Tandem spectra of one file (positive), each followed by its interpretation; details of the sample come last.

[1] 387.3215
# strong [> 25 %]
387.3205 [C21H43N2O4+ precursor] 115.0870 [C5H11N2O+] 369.3103 [C21H41N2O3+]
# weak [≤ 25 %]
116.0717 [C5H10NO2+] 351.3035 175.0119 151.1130 333.2846 352.2898 133.0971 [C5H13N2O2+] 370.3081 161.1379 115.1515 303.2331 81.0711 239.1713 385.3188 159.1157 305.1965 245.1583 294.2073 334.3030 385.2184 193.1564 238.1045 158.1047 229.1455 238.1600 385.1634 107.0896 294.7397 324.1961 199.1417 310.3647 345.7329 119.0886
Identity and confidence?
Ion formula C21H43N2O4+; adduct and structure open. Estimated probability 0.94. It comes off at 6.4 min.

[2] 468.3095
# strong [> 25 %]
468.3088 [C22H47NO7P+ precursor] 184.0736 [C5H15NO4P+]
# weak [≤ 25 %]
104.1077 [C5H14NO+] 125.0009 [C2H6O4P+] 185.0782 450.2960 451.3036 415.3148 466.3447 258.1087 105.1105 95.0880 466.2810 223.1740 433.2891 86.0968 395.2914
Identity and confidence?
LPC 14:0, C22H46NO7P, [M+H]+; lysophosphatidylcholine by its class-specific fragments. The spectrum gives chain length, not branching or attachment site. It comes off at 6.7 min.

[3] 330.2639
# strong [> 25 %]
295.2268 [C18H31O3+] 277.2155 [C18H29O2+] 179.1423 [C12H19O+] 125.1005 189.1127 [C9H17O4+] 161.1337 [C12H17+] 99.0806 [C6H11O+] 151.1106 171.1137 311.2058 100.0884
# weak [≤ 25 %]
190.1131 311.2937 330.2617 [C18H36NO4+ precursor] 97.1035 215.1159 119.0854 [C9H11+] 81.0728 297.2355 293.2121 163.1103 259.2045 133.1002 275.2053 95.0808 172.1046 245.1163 162.0153 255.0939 175.1522 278.1566 109.0976 312.2029 328.1549 105.0445 113.1005
Identity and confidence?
Ion formula C18H36NO4+; adduct and structure open. Estimated probability 0.96. It comes off at 6.2 min.

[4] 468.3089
# strong [> 25 %]
468.3092 [C22H47NO7P+ precursor] 184.0736 [C5H15NO4P+]
# weak [≤ 25 %]
104.1075 [C5H14NO+] 125.0007 [C2H6O4P+] 450.3004 [C22H45NO6P+] 415.3218 285.2389 185.0763 166.0636 [C5H13NO3P+] 86.0983 258.1140 451.3031 186.0747
Best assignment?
Lipid: LPC 14:0 (C22H46NO7P, [M+H]+). It comes off at 6.7 min.

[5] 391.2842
# strong [> 25 %]
373.2738 [C24H37O3+] 355.2619 [C24H35O2+] 309.2570 [C23H33+] 391.2834 [C24H39O4+ precursor]
# weak [≤ 25 %]
374.2777 337.2523 [C24H33O+] 145.1011 [C11H13+] 356.2621 215.1808 310.2600 199.1475 [C15H19+] 227.1786 [C17H23+] 149.1339 201.1623 357.2765 213.1650 [C16H21+] 185.1298 161.1330 [C12H17+] 119.0865 375.2853 338.2569 171.1156 245.1506 159.1180 227.1422 319.2396 135.1181 95.0882 157.0990 187.1443 123.0818 327.2693 [C23H35O+] 107.0847 297.2238 133.1002
Best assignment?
Formula C24H38O4, ion [M+H]+. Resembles 12-Ketolithocholic acid (CC(CCC(=O)O)C1CCC2C3CCC4CC(O)CCC4(C)C3CC(=O)C12C) but not peak for peak; possibly an isomer. It comes off at 6.3 min.

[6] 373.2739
# strong [> 25 %]
355.2622 [C24H35O2+] 373.2762 [C24H37O3+ precursor]
# weak [≤ 25 %]
145.1006 [C11H13+] 357.2697 356.2705 [C24H36O2+•] 337.2449 371.2274 358.2809 338.2535 135.0806 [C9H11O+] 213.1649 [C16H21+] 173.1227 175.1517 193.1208 313.2189 77.0112 171.1186 323.2531 227.1841 238.1964 107.0834 123.1174 [C9H15+] 218.0899 245.1697 355.2201 195.1446 219.1229 340.2508 124.9956 209.1312 238.1637 185.1327 [C14H17+] 321.2424 [C20H33O3+] 337.2116 371.1497 117.0721
Annotation?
Ion formula C24H37O3+; adduct and structure open. Likely class: Steroids and steroid derivatives. Estimated probability 1.00. It comes off at 6.5 min.

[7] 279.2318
# strong [> 25 %]
279.2315 [C18H31O2+ precursor]
# weak [≤ 25 %]
95.0862 [C7H11+] 81.0706 [C6H9+] 137.1330 [C10H17+] 109.1010 [C8H13+] 123.1176 [C9H15+] 209.1555 261.2202 151.1485 [C11H19+] 223.1677 243.2110 [C18H27+] 210.1599 96.0882 173.1334 82.0733 135.1169 [C10H15+] 149.1269 277.2129 187.1482 83.0859 [C6H11+] 161.1320 [C12H17+] 263.2303 174.1335 105.0712 262.2286 159.1199 165.1627 85.0696 163.1120 [C11H15O+] 135.0817 195.1382 [C12H19O2+] 93.0690 181.1179 122.1046 124.1192 267.1581
What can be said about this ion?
Ion formula C18H31O2+; adduct and structure open. Estimated probability 1.00. It comes off at 5.9 min.

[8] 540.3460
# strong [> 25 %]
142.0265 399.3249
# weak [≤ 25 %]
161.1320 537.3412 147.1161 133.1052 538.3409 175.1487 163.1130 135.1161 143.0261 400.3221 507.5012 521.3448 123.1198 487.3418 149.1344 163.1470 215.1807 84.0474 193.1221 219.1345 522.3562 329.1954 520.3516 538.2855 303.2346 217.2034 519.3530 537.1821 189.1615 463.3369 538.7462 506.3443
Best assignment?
No annotation. It comes off at 6.3 min.

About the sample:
Organism or sample type: Mus musculus
MS platform: maXis
Health: NASH, obesity, HCC
Strain: C57Bl/6
Genotype: wild type
Material: feces
Time: 11 months
Antibiotics: none
Treatment: high-fat diet
Method: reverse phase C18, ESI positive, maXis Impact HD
Extract: ethanol-water (9:1)
Study: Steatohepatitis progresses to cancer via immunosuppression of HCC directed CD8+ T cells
